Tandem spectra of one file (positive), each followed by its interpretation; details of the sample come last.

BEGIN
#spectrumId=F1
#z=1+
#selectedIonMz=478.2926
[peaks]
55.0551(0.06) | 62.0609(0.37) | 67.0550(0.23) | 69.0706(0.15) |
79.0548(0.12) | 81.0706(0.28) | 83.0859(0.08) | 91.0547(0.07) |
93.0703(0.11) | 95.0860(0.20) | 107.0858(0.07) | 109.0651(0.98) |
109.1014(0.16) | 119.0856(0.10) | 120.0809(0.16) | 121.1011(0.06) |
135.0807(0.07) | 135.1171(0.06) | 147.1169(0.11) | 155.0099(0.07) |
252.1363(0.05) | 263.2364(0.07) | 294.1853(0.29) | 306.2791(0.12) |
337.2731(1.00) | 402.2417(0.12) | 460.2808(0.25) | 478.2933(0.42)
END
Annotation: Lipid: LPE 18:2 (C23H44NO7P, [M+H]+). Elutes at 268 s.
Peak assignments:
478.2933 precursor
402.2417 C20H37NO5P+ (loss of C3H8O2)
306.2791 C20H36NO+
252.1363 C10H23NO4P+
155.0099 C3H8O5P+
147.1169 C11H15+
135.1171 C10H15+
135.0807 C9H11O+
121.1011 C9H13+
120.0809 C8H10N+
119.0856 C9H11+
109.1014 C8H13+
109.0651 C7H9O+
107.0858 C8H11+
95.0860 C7H11+
93.0703 C7H9+
91.0547 C7H7+
83.0859 C6H11+
81.0706 C6H9+
79.0548 C6H7+
69.0706 C5H9+
67.0550 C5H7+
62.0609 C2H8NO+
55.0551 C4H7+

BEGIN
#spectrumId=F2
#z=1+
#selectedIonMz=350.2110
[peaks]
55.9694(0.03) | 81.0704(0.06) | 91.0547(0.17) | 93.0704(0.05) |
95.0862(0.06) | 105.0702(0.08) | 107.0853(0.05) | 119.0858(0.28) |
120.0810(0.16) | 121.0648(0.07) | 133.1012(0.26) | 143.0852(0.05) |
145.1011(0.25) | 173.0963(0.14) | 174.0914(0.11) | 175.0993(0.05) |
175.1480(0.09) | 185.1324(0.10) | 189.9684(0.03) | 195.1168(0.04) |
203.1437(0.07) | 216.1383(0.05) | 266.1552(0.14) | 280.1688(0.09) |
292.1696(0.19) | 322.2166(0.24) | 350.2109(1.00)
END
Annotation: Composition C23H28NO2+; not identified further. Confidence 0.99. Elutes at 271 s.
Peak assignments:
350.2109 precursor
322.2166 C22H28NO+ (loss of CO)
292.1696 C20H22NO+ (loss of C3H6O)
266.1552 C18H20NO+ (loss of C5H8O)
216.1383 C14H18NO+
203.1437 C14H19O+
195.1168 C15H15+
185.1324 C14H17+
175.1480 C13H19+
175.0993 C11H13NO+•
174.0914 C11H12NO+
173.0963 C12H13O+
145.1011 C11H13+
143.0852 C11H11+
133.1012 C10H13+
121.0648 C8H9O+
120.0810 C8H10N+
119.0858 C9H11+
107.0853 C8H11+
105.0702 C8H9+
95.0862 C7H11+
93.0704 C7H9+
91.0547 C7H7+
81.0704 C6H9+

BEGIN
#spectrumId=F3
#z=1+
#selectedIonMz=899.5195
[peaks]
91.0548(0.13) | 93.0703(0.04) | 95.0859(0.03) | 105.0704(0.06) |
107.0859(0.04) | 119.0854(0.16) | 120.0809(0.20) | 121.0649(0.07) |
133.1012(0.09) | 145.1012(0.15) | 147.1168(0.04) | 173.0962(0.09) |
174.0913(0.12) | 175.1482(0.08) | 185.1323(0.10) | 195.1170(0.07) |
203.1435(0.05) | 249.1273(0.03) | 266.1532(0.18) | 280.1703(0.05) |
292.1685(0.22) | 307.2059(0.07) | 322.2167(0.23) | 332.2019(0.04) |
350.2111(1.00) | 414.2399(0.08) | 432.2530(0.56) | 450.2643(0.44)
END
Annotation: Composition C56H71N2O8+; not identified further. Confidence 0.94. Elutes at 271 s.
Peak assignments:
450.2643 C28H36NO4+
432.2530 C28H34NO3+
350.2111 C23H28NO2+
332.2019 C23H26NO+
322.2167 C22H28NO+
307.2059 C22H27O+
292.1685 C17H24O4+•
280.1703 C19H22NO+
203.1435 C14H19O+
195.1170 C15H15+
185.1323 C14H17+
175.1482 C13H19+
174.0913 C11H12NO+
173.0962 C12H13O+
147.1168 C11H15+
145.1012 C11H13+
133.1012 C10H13+
121.0649 C8H9O+
120.0809 C8H10N+
119.0854 C9H11+
105.0704 C8H9+
91.0548 C7H7+

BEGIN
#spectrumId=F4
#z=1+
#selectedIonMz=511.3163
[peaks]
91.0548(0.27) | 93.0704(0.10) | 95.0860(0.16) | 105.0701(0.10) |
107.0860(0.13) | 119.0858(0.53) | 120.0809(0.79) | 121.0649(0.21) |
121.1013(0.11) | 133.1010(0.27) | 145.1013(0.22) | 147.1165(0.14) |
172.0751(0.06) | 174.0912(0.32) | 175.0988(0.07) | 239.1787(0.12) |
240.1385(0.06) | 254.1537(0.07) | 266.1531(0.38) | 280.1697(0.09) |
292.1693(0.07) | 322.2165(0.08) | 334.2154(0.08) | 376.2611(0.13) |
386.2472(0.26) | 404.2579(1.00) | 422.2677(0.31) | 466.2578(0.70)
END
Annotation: Composition C30H43N2O5+; not identified further. Confidence 0.93. Elutes at 274 s.
Peak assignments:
404.2579 C27H34NO2+
386.2472 C24H34O4+•
376.2611 C23H36O4+•
322.2165 C22H28NO+
292.1693 C20H22NO+
280.1697 C19H22NO+
254.1537 C17H20NO+
240.1385 C16H18NO+
174.0912 C11H12NO+
147.1165 C11H15+
145.1013 C11H13+
133.1010 C10H13+
121.1013 C9H13+
121.0649 C8H9O+
120.0809 C8H10N+
119.0858 C9H11+
107.0860 C8H11+
105.0701 C8H9+
95.0860 C7H11+
93.0704 C7H9+
91.0548 C7H7+

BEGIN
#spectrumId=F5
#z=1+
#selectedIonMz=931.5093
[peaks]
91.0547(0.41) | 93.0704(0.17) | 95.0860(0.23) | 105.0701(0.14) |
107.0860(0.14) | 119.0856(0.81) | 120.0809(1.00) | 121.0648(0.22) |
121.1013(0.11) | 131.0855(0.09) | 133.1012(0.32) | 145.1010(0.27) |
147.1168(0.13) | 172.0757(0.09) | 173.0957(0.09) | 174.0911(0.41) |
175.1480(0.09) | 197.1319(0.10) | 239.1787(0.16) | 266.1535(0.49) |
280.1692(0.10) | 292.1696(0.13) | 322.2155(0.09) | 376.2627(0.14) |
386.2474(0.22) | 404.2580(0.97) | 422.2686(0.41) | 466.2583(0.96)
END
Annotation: Composition C56H71N2O10+; not identified further. Another ion of the same compound would help confirm this. Confidence 0.97. Elutes at 274 s.
Peak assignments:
466.2583 C28H36NO5+
422.2686 C27H36NO3+
404.2580 C27H34NO2+
386.2474 C27H32NO+
376.2627 C23H36O4+•
292.1696 C20H22NO+
280.1692 C19H22NO+
266.1535 C18H20NO+
175.1480 C13H19+
174.0911 C11H12NO+
173.0957 C12H13O+
172.0757 C11H10NO+
147.1168 C11H15+
145.1010 C11H13+
133.1012 C10H13+
131.0855 C10H11+
121.1013 C9H13+
121.0648 C8H9O+
120.0809 C8H10N+
119.0856 C9H11+
107.0860 C8H11+
105.0701 C8H9+
95.0860 C7H11+
93.0704 C7H9+
91.0547 C7H7+

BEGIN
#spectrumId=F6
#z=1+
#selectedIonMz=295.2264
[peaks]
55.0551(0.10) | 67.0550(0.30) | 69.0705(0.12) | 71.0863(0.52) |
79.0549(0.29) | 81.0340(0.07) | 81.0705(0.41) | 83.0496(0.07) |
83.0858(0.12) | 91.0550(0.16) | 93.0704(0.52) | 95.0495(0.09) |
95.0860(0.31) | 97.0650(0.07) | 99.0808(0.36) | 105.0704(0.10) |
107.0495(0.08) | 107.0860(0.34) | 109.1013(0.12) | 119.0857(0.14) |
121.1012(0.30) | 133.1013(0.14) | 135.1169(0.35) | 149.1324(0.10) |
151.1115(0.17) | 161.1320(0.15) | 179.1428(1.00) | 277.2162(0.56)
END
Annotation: Lipid FA 18:3;O (C18H30O3, [M+H]+), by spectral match. Elutes at 275 s.
Peak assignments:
277.2162 C18H29O2+ (loss of H2O)
179.1428 C12H19O+
161.1320 C12H17+
151.1115 C10H15O+
149.1324 C11H17+
135.1169 C10H15+
133.1013 C10H13+
121.1012 C9H13+
119.0857 C9H11+
109.1013 C8H13+
107.0860 C8H11+
107.0495 C7H7O+
105.0704 C8H9+
99.0808 C6H11O+
97.0650 C6H9O+
95.0860 C7H11+
95.0495 C6H7O+
93.0704 C7H9+
91.0550 C7H7+
83.0858 C6H11+
83.0496 C5H7O+
81.0705 C6H9+
79.0549 C6H7+
71.0863 C5H11+
69.0705 C5H9+
67.0550 C5H7+
55.0551 C4H7+

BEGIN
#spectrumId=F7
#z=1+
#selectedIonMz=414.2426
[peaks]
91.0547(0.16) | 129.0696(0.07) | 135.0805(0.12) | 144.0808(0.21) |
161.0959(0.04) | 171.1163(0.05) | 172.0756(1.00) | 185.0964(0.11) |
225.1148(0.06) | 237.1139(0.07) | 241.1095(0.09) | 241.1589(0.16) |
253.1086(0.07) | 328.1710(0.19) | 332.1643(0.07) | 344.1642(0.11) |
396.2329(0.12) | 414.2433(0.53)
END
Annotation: Best ion formula, uncertain: C28H32NO2+. Confidence 0.65. Elutes at 277 s.
Peak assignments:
414.2433 precursor
396.2329 C28H30NO+ (loss of H2O)
344.1642 C23H22NO2+ (loss of C5H10)
332.1643 C22H22NO2+ (loss of C6H10)
328.1710 C23H22NO+ (loss of C5H10O)
241.1589 C17H21O+
185.0964 C13H13O+
172.0756 C11H10NO+
171.1163 C13H15+
144.0808 C10H10N+
135.0805 C9H11O+
129.0696 C10H9+
91.0547 C7H7+

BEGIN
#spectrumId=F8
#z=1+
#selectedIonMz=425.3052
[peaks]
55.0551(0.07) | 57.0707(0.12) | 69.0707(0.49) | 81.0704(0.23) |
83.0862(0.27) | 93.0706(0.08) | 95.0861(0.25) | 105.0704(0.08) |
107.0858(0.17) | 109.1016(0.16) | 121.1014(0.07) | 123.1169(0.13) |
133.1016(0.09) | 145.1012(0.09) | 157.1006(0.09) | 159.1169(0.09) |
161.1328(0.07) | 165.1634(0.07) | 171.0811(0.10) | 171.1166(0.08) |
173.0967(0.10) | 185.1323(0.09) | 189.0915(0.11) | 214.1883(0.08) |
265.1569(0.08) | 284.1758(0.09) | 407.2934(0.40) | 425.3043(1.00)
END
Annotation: Composition C28H41O3+; not identified further. Confidence 1.00. Elutes at 278 s.
Peak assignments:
425.3043 precursor
189.0915 C12H13O2+
185.1323 C14H17+
173.0967 C12H13O+
171.1166 C13H15+
171.0811 C12H11O+
165.1634 C12H21+
161.1328 C12H17+
159.1169 C12H15+
157.1006 C12H13+
145.1012 C11H13+
133.1016 C10H13+
123.1169 C9H15+
121.1014 C9H13+
109.1016 C8H13+
107.0858 C8H11+
105.0704 C8H9+
95.0861 C7H11+
93.0706 C7H9+
83.0862 C6H11+
81.0704 C6H9+
69.0707 C5H9+
57.0707 C4H9+
55.0551 C4H7+

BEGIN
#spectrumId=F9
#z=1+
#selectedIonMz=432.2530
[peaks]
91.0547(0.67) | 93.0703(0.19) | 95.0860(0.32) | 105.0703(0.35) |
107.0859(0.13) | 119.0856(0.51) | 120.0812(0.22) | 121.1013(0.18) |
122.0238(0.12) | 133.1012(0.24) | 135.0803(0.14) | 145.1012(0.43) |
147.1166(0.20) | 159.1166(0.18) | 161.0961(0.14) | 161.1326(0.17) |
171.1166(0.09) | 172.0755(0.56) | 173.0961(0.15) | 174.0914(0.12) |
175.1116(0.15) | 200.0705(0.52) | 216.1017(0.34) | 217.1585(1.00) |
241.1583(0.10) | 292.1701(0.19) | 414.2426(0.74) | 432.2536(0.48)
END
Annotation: Composition C28H34NO3+; not identified further. Confidence 0.99. Elutes at 279 s.
Peak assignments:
432.2536 precursor
414.2426 C28H32NO2+ (loss of H2O)
292.1701 C20H22NO+
241.1583 C17H21O+
217.1585 C15H21O+
216.1017 C13H14NO2+
200.0705 C12H10NO2+
175.1116 C12H15O+
174.0914 C11H12NO+
173.0961 C12H13O+
172.0755 C11H10NO+
171.1166 C13H15+
161.1326 C12H17+
161.0961 C11H13O+
159.1166 C12H15+
147.1166 C11H15+
145.1012 C11H13+
135.0803 C9H11O+
133.1012 C10H13+
122.0238 C6H4NO2+
121.1013 C9H13+
120.0812 C8H10N+
119.0856 C9H11+
107.0859 C8H11+
105.0703 C8H9+
95.0860 C7H11+
93.0703 C7H9+
91.0547 C7H7+

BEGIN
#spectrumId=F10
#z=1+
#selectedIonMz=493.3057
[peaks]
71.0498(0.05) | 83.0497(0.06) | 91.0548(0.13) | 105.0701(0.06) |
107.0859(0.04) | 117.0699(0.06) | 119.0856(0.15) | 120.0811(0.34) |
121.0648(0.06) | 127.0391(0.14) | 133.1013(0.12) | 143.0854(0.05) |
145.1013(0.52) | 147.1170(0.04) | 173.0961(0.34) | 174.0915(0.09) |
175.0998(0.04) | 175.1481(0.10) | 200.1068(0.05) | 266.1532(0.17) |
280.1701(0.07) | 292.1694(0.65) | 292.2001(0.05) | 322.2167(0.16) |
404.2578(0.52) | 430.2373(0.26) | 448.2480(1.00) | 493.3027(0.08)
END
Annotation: Composition C30H41N2O4+; not identified further. Confidence 0.99. Elutes at 279 s.
Peak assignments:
493.3027 precursor
448.2480 C28H34NO4+ (loss of C2H7N)
430.2373 C28H32NO3+ (loss of C2H9NO)
404.2578 C27H34NO2+ (loss of C3H7NO2)
322.2167 C22H28NO+
292.1694 C20H22NO+
280.1701 C19H22NO+
200.1068 C13H14NO+
175.1481 C13H19+
174.0915 C11H12NO+
173.0961 C12H13O+
145.1013 C11H13+
143.0854 C11H11+
133.1013 C10H13+
127.0391 C6H7O3+
121.0648 C8H9O+
120.0811 C8H10N+
119.0856 C9H11+
117.0699 C9H9+
105.0701 C8H9+
91.0548 C7H7+
83.0497 C5H7O+
71.0498 C4H7O+

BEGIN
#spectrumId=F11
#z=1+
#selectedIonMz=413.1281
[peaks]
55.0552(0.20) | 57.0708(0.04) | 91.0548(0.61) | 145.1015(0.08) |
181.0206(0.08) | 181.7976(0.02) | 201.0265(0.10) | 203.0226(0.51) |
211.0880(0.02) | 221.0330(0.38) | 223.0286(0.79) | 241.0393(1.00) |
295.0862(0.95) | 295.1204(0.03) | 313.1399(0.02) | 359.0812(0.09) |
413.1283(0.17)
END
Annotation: Level 2: C20H17F5N2O2 | [M+H]+ | O=C(Cc1ccccc1)NC(=NOCC1CC1)c1c(C(F)(F)F)ccc(F)c1F. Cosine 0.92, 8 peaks. Elutes at 280 s.
Peak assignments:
413.1283 precursor
221.0330 C11H4F3N2+
145.1015 C11H13+
55.0552 C4H7+ (*CC1CC1)

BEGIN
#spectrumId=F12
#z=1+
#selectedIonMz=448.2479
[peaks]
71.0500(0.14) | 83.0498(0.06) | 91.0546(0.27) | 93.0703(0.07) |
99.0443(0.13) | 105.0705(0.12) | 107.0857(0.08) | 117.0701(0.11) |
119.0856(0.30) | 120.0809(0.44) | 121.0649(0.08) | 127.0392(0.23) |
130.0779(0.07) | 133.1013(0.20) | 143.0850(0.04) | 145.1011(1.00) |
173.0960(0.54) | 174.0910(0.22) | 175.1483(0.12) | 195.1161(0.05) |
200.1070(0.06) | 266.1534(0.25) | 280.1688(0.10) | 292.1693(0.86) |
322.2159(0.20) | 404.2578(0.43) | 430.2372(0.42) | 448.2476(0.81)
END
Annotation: Composition C28H34NO4+; not identified further. Confidence 1.00. Elutes at 280 s.
Possible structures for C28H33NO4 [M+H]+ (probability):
30% arthriniumnin A, CC1=CCC(=O)OC23C(=O)NC(Cc4ccccc4)C2C(C)C(C)=CC3C=CCC(C)C1=O
70% other
Peak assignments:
448.2476 precursor
430.2372 C28H32NO3+ (loss of H2O)
404.2578 C27H34NO2+ (loss of CO2)
292.1693 C20H22NO+
200.1070 C13H14NO+
175.1483 C13H19+
174.0910 C11H12NO+
173.0960 C12H13O+
145.1011 C11H13+
143.0850 C11H11+
133.1013 C10H13+
127.0392 C6H7O3+
121.0649 C8H9O+
120.0809 C8H10N+
119.0856 C9H11+
117.0701 C9H9+
107.0857 C8H11+
105.0705 C8H9+
99.0443 C5H7O2+
93.0703 C7H9+
91.0546 C7H7+
83.0498 C5H7O+
71.0500 C4H7O+

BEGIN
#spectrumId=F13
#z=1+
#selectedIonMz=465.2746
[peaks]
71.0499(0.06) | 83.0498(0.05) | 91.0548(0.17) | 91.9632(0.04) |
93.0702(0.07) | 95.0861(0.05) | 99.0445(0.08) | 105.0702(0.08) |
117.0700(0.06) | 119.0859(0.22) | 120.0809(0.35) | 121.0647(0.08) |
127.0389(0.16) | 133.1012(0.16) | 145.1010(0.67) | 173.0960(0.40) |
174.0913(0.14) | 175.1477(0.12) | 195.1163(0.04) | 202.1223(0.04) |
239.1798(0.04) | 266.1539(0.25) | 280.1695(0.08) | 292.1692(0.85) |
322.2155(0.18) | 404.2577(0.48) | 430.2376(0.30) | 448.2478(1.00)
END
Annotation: Composition C28H37N2O4+; not identified further. Confidence 1.00. Elutes at 280 s.
Possible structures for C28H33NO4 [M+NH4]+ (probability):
22% arthriniumnin A, CC1=CCC(=O)OC23C(=O)NC(Cc4ccccc4)C2C(C)C(C)=CC3C=CCC(C)C1=O
78% other
Peak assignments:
448.2478 C28H34NO4+ (loss of NH3)
430.2376 C28H32NO3+ (loss of H2O + NH3)
404.2577 C27H34NO2+ (loss of CH3NO2)
322.2155 C19H30O4+•
292.1692 C20H22NO+
280.1695 C19H22NO+
266.1539 C18H20NO+
175.1477 C13H19+
174.0913 C11H12NO+
173.0960 C12H13O+
145.1010 C11H13+
133.1012 C10H13+
127.0389 C6H7O3+
121.0647 C8H9O+
120.0809 C8H10N+
119.0859 C9H11+
117.0700 C9H9+
105.0702 C8H9+
99.0445 C5H7O2+
95.0861 C7H11+
93.0702 C7H9+
91.0548 C7H7+
83.0498 C5H7O+
71.0499 C4H7O+

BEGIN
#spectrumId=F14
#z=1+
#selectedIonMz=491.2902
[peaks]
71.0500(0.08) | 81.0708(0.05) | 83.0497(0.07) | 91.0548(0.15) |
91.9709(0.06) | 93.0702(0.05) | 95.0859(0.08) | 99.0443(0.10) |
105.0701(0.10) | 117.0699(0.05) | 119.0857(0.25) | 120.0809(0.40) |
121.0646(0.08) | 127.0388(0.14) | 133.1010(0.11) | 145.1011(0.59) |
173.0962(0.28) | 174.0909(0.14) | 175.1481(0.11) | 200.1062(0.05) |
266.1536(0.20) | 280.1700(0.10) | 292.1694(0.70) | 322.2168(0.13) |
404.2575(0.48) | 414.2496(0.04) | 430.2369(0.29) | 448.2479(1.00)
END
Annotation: Composition C30H39N2O4+; not identified further. Another ion of the same compound would help confirm this. Confidence 0.93. Elutes at 281 s.
Peak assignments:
448.2479 C28H34NO4+ (loss of C2H5N)
430.2369 C28H32NO3+ (loss of C2H7NO)
322.2168 C22H28NO+
292.1694 C20H22NO+
280.1700 C19H22NO+
266.1536 C18H20NO+
175.1481 C13H19+
174.0909 C11H12NO+
173.0962 C12H13O+
145.1011 C11H13+
133.1010 C10H13+
127.0388 C6H7O3+
121.0646 C8H9O+
120.0809 C8H10N+
119.0857 C9H11+
117.0699 C9H9+
105.0701 C8H9+
99.0443 C5H7O2+
95.0859 C7H11+
93.0702 C7H9+
91.0548 C7H7+
83.0497 C5H7O+
81.0708 C6H9+
71.0500 C4H7O+

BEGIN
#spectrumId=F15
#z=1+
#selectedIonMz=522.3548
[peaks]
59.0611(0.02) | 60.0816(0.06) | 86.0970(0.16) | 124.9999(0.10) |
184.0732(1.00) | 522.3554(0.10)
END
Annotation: Composition C26H53NO7P+; not identified further. Confidence 1.00. Elutes at 285 s.
Peak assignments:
522.3554 precursor
184.0732 C5H15NO4P+
124.9999 C2H6O4P+
86.0970 C5H12N+
60.0816 C3H10N+

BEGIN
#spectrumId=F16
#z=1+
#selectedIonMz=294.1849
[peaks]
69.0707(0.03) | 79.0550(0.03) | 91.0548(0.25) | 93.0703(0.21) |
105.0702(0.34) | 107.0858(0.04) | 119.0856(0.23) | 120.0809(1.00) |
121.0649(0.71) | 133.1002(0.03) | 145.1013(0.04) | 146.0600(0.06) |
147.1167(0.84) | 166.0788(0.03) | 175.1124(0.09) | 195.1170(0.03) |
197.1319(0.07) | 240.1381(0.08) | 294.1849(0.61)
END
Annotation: Composition C20H24NO+; not identified further. Confidence 0.98. Elutes at 286 s.
Peak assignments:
294.1849 precursor
240.1381 C16H18NO+ (loss of C4H6)
175.1124 C12H15O+
147.1167 C11H15+
146.0600 C9H8NO+
145.1013 C11H13+
121.0649 C8H9O+
120.0809 C8H10N+
119.0856 C9H11+
105.0702 C8H9+
93.0703 C7H9+
91.0548 C7H7+

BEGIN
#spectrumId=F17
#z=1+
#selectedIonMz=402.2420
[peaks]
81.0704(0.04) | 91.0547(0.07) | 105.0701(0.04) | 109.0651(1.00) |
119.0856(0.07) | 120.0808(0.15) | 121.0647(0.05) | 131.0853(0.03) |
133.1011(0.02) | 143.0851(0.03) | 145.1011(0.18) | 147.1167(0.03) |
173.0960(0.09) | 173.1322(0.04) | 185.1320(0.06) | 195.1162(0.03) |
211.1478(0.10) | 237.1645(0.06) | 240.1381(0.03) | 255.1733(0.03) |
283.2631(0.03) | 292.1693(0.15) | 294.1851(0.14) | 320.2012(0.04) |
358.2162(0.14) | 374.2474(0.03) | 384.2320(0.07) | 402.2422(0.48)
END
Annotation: Composition C27H32NO2+; not identified further. Confidence 0.94. Elutes at 287 s.
Peak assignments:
402.2422 precursor
384.2320 C27H30NO+ (loss of H2O)
358.2162 C25H28NO+ (loss of C2H4O)
320.2012 C22H26NO+ (loss of C5H6O)
294.1851 C20H24NO+
292.1693 C20H22NO+
237.1645 C18H21+
211.1478 C16H19+
185.1320 C14H17+
173.0960 C12H13O+
145.1011 C11H13+
121.0647 C8H9O+
120.0808 C8H10N+
119.0856 C9H11+
109.0651 C7H9O+
105.0701 C8H9+
91.0547 C7H7+
81.0704 C6H9+

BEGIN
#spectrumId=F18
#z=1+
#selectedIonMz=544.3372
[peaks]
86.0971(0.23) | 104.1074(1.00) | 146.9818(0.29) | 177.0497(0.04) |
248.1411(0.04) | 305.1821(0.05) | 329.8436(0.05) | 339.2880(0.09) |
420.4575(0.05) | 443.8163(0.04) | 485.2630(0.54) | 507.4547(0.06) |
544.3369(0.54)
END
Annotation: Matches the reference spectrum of LPC 18:1: C26H52NO7P, ion [M+Na]+. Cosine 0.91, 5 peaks. Elutes at 292 s.
Peak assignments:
544.3369 precursor
485.2630 C23H43NaO7P+ (loss of C3H9N)
339.2880 C19H40NaO3+
146.9818 C2H5NaO4P+
104.1074 C5H14NO+
86.0971 C5H12N+

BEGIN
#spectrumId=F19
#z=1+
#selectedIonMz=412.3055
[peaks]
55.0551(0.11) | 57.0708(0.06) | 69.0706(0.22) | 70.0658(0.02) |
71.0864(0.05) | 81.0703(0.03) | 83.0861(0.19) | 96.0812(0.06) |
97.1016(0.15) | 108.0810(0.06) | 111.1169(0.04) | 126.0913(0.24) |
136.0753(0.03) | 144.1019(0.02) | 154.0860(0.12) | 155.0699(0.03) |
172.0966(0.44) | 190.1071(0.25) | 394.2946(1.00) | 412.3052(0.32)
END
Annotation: Level 4: C23H41NO5 | [M+H]+. Elutes at 300 s.
Peak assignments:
412.3052 precursor
394.2946 C23H40NO4+ (loss of H2O)
190.1071 C8H16NO4+
172.0966 C8H14NO3+
154.0860 C8H12NO2+
126.0913 C7H12NO+
108.0810 C7H10N+
97.1016 C7H13+
96.0812 C6H10N+
83.0861 C6H11+
71.0864 C5H11+
69.0706 C5H9+
57.0708 C4H9+
55.0551 C4H7+

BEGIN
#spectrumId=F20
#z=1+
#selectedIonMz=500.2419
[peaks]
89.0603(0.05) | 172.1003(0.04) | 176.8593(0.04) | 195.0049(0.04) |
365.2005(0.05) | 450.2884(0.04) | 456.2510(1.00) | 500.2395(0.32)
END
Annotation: No confident match or formula. Elutes at 302 s.

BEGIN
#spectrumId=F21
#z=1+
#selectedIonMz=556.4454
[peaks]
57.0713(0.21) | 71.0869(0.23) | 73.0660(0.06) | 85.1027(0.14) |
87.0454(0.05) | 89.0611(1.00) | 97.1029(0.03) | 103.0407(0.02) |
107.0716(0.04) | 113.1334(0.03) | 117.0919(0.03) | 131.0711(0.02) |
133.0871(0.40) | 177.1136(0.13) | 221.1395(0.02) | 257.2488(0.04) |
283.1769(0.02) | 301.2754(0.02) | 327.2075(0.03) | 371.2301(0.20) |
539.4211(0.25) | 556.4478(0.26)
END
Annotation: No annotation. Elutes at 303 s.

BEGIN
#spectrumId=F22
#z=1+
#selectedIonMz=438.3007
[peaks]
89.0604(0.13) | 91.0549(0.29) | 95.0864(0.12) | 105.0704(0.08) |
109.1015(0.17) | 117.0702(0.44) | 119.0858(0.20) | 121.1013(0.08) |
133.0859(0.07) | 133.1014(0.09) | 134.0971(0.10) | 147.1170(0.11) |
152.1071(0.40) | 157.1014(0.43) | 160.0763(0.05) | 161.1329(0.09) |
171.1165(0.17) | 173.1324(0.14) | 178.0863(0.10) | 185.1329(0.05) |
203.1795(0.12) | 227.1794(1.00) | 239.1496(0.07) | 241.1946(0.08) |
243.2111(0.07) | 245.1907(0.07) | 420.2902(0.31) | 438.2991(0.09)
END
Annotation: Formula only (level 4): C28H39NO3, [M+H]+. Elutes at 313 s.
Peak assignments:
438.2991 precursor
420.2902 C28H38NO2+ (loss of H2O)
245.1907 C17H25O+
243.2111 C18H27+
227.1794 C17H23+
203.1795 C15H23+
185.1329 C14H17+
178.0863 C10H12NO2+
173.1324 C13H17+
171.1165 C13H15+
161.1329 C12H17+
160.0763 C10H10NO+
157.1014 C12H13+
152.1071 C9H14NO+
147.1170 C11H15+
134.0971 C9H12N+
133.1014 C10H13+
121.1013 C9H13+
119.0858 C9H11+
117.0702 C9H9+
109.1015 C8H13+
105.0704 C8H9+
95.0864 C7H11+
91.0549 C7H7+

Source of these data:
Sample origin: Solanum tuberosum
Instrument: Orbitrap
Extract: methanol with 1% acetic acid
Material: tuber skin (periderm)
